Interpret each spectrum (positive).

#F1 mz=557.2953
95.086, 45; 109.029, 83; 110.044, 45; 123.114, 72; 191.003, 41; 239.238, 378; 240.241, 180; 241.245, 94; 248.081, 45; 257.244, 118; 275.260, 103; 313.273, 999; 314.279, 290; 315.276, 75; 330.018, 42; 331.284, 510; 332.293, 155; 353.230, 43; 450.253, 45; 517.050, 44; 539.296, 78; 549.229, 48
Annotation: Likely formula C25H48O11S ([M+H]+, ion C25H49O11S+). Likely class: Glycerolipids. Estimated probability 0.97. Eluted at 341 s.
Annotated peaks: 95.086 C7H11+; 109.029 C6H5O2+; 191.003 C2H7O10+; 239.238 C16H31O+; 275.260 C16H35O3+; 313.273 C19H37O3+; 331.284 C19H39O4+

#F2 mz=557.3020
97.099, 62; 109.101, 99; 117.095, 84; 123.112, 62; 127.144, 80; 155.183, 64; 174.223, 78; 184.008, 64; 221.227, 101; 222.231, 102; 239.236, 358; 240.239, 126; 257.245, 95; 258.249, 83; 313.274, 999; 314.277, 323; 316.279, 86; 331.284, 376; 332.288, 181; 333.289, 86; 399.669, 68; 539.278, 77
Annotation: Likely formula C25H48O11S ([M+H]+, ion C25H49O11S+). Likely class: Glycerolipids. Estimated probability 0.93. Eluted at 343 s.
Annotated peaks: 109.101 C8H13+; 221.227 C16H29+; 239.236 C16H31O+; 257.245 C16H33O2+; 313.274 C19H37O3+; 331.284 C19H39O4+

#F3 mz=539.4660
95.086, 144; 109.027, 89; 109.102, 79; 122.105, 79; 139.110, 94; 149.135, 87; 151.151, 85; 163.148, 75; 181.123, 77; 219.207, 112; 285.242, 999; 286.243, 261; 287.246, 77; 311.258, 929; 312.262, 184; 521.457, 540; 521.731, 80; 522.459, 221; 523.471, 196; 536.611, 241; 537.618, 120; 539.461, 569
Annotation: Likely formula C33H62O5 ([M+H]+, ion C33H63O5+). Likely class: Glycerolipids. Estimated probability 0.95. Eluted at 699 s.
Annotated peaks: 95.086 C7H11+; 109.027 C6H5O2+; 109.102 C8H13+; 139.110 C9H15O+; 163.148 C12H19+; 181.123 C11H17O2+; 285.242 C17H33O3+; 311.258 C19H35O3+; 521.457 C33H61O4+ loss of H2O; 539.461 precursor

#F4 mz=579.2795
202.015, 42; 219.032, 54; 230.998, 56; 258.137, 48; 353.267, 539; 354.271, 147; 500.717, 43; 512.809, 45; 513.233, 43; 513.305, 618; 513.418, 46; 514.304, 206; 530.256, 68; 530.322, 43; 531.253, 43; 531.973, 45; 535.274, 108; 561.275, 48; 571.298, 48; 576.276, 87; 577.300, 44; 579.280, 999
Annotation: Likely formula C25H48O11S ([M+Na]+, ion C25H48NaO11S+). Likely class: Glycerolipids. Another ion of the same compound would help confirm this. Estimated probability 0.92. Eluted at 340 s.
Annotated peaks: 513.305 C25H46NaO9+ loss of H2O2S; 561.275 C25H46NaO10S+ loss of H2O; 579.280 precursor

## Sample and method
Organism or sample type: Cyanobacteria
Acquired on: maXis
Preparation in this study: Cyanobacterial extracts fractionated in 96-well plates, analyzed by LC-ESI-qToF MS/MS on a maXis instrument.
Method: LC-ESI-qToF MS/MS, maXis
Project: Cyanobacteria
